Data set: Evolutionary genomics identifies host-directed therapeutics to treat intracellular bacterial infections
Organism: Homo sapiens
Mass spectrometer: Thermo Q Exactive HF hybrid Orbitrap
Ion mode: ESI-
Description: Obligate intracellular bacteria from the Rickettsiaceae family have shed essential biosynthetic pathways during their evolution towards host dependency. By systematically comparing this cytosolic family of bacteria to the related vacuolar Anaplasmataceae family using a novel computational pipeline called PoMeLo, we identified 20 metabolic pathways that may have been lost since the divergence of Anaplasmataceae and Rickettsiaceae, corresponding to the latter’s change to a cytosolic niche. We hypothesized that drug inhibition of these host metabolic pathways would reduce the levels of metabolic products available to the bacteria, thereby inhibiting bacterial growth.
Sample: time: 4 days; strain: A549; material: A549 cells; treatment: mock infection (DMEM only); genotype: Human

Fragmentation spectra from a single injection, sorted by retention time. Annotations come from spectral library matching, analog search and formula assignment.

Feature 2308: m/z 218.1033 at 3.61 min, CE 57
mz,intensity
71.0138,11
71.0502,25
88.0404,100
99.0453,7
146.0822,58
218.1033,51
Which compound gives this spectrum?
Assigned ions: 146.0822 C6H12NO3-, 99.0453 C5H7O2-, 88.0404 C3H6NO2-, 71.0502 C4H7O-, 71.0138 C3H3O2-. [M-H]- of pantothenic acid (C9H17NO5); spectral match. CC(C)(CO)C(O)C(=O)NCCC(=O)O. Compound class: Organic oxygen compounds / Organooxygen compounds.

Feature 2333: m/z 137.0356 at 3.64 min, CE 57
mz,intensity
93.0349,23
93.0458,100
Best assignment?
Ion formula C6H5N2O2-; adduct and structure open.

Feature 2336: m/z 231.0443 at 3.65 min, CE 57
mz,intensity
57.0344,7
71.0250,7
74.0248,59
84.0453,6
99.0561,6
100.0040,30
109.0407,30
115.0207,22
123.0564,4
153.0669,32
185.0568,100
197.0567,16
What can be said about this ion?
Fragments: 185.0568 C7H9N2O4-, 74.0248 C2H4NO2-. Likely formula C8H12N2O4S ([M-H]-, ion C8H11N2O4S-). Class: Carboxylic acids and derivatives.
Ranked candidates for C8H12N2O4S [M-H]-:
- 2-[(3-acetyl-1,3-thiazolidine-4-carbonyl)amino]acetic acid, CC(=O)N1CSCC1C(=O)NCC(=O)O (0.47)
- none of these (0.53)

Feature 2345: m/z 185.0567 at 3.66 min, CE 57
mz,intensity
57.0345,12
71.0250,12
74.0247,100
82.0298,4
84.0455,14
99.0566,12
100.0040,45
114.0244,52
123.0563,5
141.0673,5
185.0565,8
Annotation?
Peaks explained: 100.0040 C3H2NO3-, 74.0247 C2H4NO2-. Ion formula C7H9N2O4-; adduct and structure open. Class: Carboxylic acids and derivatives. May be an in-source fragment.

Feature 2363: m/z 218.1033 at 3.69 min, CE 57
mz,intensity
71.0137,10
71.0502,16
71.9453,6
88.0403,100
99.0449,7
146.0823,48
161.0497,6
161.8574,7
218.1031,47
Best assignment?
Fragment formulas: 146.0823 C6H12NO3-, 88.0403 C3H6NO2-. Neutral formula C9H17NO5 ([M-H]-); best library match pantothenic acid, SMILES CC(C)(CO)C(O)C(=O)NCCC(=O)O. Class: Organic oxygen compounds > Organooxygen compounds.

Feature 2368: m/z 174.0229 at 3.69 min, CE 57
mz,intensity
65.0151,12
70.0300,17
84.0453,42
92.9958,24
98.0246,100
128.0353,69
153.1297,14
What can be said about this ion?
Best ion formula, uncertain: C6H8NO3S-. Class: Carboxylic acids and derivatives.

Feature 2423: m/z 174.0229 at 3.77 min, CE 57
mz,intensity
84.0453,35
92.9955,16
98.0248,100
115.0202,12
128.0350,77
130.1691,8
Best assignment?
Fragment formulas: 128.0350 C5H6NO3-, 98.0248 C4H4NO2-, 84.0453 C4H6NO-. Best ion formula, uncertain: C6H8NO3S-.

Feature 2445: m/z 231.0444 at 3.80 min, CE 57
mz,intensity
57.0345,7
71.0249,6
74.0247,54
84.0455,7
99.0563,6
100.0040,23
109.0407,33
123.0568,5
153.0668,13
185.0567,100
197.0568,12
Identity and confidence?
Assigned ions: 185.0567 C7H9N2O4-, 74.0247 C2H4NO2-. Ion formula C8H11N2O4S-; adduct and structure open.

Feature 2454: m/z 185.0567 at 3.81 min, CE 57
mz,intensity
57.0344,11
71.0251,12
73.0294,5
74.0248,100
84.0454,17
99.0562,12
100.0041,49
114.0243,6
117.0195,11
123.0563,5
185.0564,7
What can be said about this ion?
Fragments: 100.0041 C3H2NO3-, 84.0454 C4H6NO-, 74.0248 C2H4NO2-. Ion formula C7H9N2O4-; adduct and structure open. Class: Carboxylic acids and derivatives. May be an in-source fragment.

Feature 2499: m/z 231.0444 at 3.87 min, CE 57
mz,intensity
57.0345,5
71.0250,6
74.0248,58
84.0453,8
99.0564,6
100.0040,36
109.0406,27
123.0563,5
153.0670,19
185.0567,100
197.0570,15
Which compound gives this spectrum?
Peaks explained: 185.0567 C7H9N2O4-, 100.0040 C3H2NO3-, 74.0248 C2H4NO2-. Likely formula C8H12N2O4S ([M-H]-, ion C8H11N2O4S-). Class: Carboxylic acids and derivatives.
Ranked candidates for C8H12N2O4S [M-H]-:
- 2-[(3-acetyl-1,3-thiazolidine-4-carbonyl)amino]acetic acid, CC(=O)N1CSCC1C(=O)NCC(=O)O (0.47)
- none of these (0.53)

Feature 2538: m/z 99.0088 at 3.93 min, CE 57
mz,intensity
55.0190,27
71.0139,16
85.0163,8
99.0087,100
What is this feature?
Assigned ions: 71.0139 C3H3O2-, 55.0190 C3H3O-. Likely formula C4H4O3 ([M-H]-, ion C4H3O3-).
Ranked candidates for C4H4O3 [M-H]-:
- Succinic anhydride, O=C1CCC(=O)O1 (0.39)
- 4-oxooxetane-2-carbaldehyde, O=CC1CC(=O)O1 (0.08)
- none of these (0.53)

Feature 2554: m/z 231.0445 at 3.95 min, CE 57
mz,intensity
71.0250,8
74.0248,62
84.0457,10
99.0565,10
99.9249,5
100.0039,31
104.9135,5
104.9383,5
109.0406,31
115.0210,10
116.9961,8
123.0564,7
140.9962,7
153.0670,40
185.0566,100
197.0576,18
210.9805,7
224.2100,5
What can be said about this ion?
Assigned ions: 185.0566 C7H9N2O4-, 153.0670 C7H9N2O2-, 74.0248 C2H4NO2-. Likely formula C8H12N2O4S ([M-H]-, ion C8H11N2O4S-). Class: Carboxylic acids and derivatives.
Ranked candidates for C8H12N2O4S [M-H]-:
- 2-[(3-acetyl-1,3-thiazolidine-4-carbonyl)amino]acetic acid, CC(=O)N1CSCC1C(=O)NCC(=O)O (0.47)
- none of these (0.53)

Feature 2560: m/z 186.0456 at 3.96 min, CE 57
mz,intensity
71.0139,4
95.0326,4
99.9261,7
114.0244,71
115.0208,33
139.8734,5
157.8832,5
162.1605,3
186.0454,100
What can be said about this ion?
Unassigned.

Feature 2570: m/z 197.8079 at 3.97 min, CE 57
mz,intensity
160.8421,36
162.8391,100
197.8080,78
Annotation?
Unassigned.

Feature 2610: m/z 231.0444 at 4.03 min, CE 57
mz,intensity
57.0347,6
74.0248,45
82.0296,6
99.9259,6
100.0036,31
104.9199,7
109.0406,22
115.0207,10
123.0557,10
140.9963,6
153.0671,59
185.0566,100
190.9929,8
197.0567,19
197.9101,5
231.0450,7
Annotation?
Fragments: 197.0567 C8H9N2O4-, 185.0566 C7H9N2O4-, 153.0671 C7H9N2O2-, 109.0406 C5H5N2O-, 100.0036 C3H2NO3-, 74.0248 C2H4NO2-. Likely formula C8H12N2O4S ([M-H]-, ion C8H11N2O4S-). Class: Carboxylic acids and derivatives.
Ranked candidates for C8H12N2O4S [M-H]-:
- 2-[(3-acetyl-1,3-thiazolidine-4-carbonyl)amino]acetic acid, CC(=O)N1CSCC1C(=O)NCC(=O)O (0.46)
- none of these (0.54)

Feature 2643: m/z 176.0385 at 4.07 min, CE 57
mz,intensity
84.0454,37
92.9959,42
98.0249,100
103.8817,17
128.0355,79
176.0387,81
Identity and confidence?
Peaks explained: 128.0355 C5H6NO3-, 98.0249 C4H4NO2-, 84.0454 C4H6NO-. Ion formula C6H10NO3S-; adduct and structure open.

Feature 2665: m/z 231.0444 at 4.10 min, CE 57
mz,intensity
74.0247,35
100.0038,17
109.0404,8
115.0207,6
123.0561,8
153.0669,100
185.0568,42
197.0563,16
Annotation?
Fragment formulas: 185.0568 C7H9N2O4-, 153.0669 C7H9N2O2-. Likely formula C8H12N2O4S ([M-H]-, ion C8H11N2O4S-). Class: Carboxylic acids and derivatives.

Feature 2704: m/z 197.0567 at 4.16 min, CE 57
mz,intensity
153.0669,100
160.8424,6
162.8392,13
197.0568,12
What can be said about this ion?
Best ion formula, uncertain: C8H9N2O4-.

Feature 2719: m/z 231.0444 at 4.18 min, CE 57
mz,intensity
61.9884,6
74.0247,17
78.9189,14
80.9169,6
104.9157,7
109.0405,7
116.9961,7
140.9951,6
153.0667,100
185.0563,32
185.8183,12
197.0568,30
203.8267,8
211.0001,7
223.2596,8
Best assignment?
Fragment formulas: 197.0568 C8H9N2O4-, 185.0563 C7H9N2O4-, 153.0667 C7H9N2O2-, 74.0247 C2H4NO2-. Likely formula C8H12N2O4S ([M-H]-, ion C8H11N2O4S-). Class: Carboxylic acids and derivatives.

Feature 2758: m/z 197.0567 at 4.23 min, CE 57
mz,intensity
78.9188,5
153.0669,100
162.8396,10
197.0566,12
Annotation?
Best ion formula, uncertain: C8H9N2O4-.

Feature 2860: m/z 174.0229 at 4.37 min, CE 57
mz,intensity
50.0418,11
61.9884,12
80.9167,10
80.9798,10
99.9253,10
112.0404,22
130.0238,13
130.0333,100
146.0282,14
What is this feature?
Fragment formulas: 130.0333 C5H8NOS-, 112.0404 C5H6NO2-. Ion formula C6H8NO3S-; adduct and structure open. Class: Carboxylic acids and derivatives.

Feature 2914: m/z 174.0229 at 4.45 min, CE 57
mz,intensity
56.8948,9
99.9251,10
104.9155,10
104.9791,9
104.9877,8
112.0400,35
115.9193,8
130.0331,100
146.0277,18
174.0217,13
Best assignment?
Main product ions: 146.0277 C5H8NO2S-, 130.0331 C5H8NOS-, 112.0400 C5H6NO2-. Ion formula C6H8NO3S-; adduct and structure open. Class: Carboxylic acids and derivatives.

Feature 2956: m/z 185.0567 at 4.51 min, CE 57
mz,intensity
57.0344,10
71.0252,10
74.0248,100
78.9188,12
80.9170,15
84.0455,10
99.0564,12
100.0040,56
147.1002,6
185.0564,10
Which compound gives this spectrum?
Fragment formulas: 100.0040 C3H2NO3-, 74.0248 C2H4NO2-. Ion formula C7H9N2O4-; adduct and structure open. Class: Carboxylic acids and derivatives.

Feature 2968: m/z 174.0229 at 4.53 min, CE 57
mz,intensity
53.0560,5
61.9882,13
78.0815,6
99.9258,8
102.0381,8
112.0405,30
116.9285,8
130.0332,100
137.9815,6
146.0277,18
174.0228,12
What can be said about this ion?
Ion formula C6H8NO3S-; adduct and structure open. Class: Carboxylic acids and derivatives.

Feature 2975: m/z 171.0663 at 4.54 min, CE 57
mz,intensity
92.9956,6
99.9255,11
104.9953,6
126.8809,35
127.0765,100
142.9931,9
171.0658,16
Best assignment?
Likely formula C8H12O4 ([M-H]-, ion C8H11O4-).
Ranked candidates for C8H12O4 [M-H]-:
- 1,4-Cyclohexanedicarboxylic acid, O=C(O)C1CCC(C(=O)O)CC1 (0.30)
- 1,3-Cyclohexanedicarboxylic acid, O=C(O)C1CCCC(C(=O)O)C1 (0.06)
- cyclohexane-1,1-dicarboxylic acid, O=C(O)C1(C(=O)O)CCCCC1 (0.05)
- 1,2-Cyclohexanedicarboxylic acid, O=C(O)C1CCCCC1C(=O)O (0.04)
- none of these (0.55)

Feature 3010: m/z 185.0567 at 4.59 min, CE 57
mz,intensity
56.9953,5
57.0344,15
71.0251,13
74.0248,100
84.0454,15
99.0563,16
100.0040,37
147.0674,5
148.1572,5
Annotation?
Fragment formulas: 100.0040 C3H2NO3-, 74.0248 C2H4NO2-. Ion formula C7H9N2O4-; adduct and structure open. Class: Carboxylic acids and derivatives. May be an in-source fragment.

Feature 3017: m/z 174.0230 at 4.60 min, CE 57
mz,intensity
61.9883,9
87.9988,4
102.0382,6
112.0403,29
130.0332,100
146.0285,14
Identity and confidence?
Peaks explained: 146.0285 C5H8NO2S-, 130.0332 C5H8NOS-, 112.0403 C5H6NO2-. Likely formula C6H9NO3S ([M-H]-, ion C6H8NO3S-). Class: Carboxylic acids and derivatives.
Ranked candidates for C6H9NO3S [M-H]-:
- 3-formamidothiolane-3-carboxylic acid, O=CNC1(C(=O)O)CCSC1 (0.23)
- 5-methyl-6-oxothiomorpholine-3-carboxylic acid, CC1NC(C(=O)O)CSC1=O (0.04)
- O=CN1CC(S)CC1C(=O)O (in silico) (0.03)
- none of these (0.70)

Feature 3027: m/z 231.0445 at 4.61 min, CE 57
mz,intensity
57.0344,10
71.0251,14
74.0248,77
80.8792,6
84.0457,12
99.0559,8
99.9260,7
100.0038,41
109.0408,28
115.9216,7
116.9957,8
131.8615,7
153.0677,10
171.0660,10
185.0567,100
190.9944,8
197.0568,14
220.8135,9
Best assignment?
Main product ions: 185.0567 C7H9N2O4-, 74.0248 C2H4NO2-. Likely formula C8H12N2O4S ([M-H]-, ion C8H11N2O4S-). Class: Carboxylic acids and derivatives.
Ranked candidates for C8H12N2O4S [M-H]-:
- 2-[(3-acetyl-1,3-thiazolidine-4-carbonyl)amino]acetic acid, CC(=O)N1CSCC1C(=O)NCC(=O)O (0.34)
- none of these (0.66)

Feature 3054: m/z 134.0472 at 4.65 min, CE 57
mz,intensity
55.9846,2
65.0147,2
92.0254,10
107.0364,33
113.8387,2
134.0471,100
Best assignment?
Fragments: 107.0364 C4H3N4-, 92.0254 C4H2N3-, 65.0147 C3HN2-. Ion formula C5H4N5-; adduct and structure open.
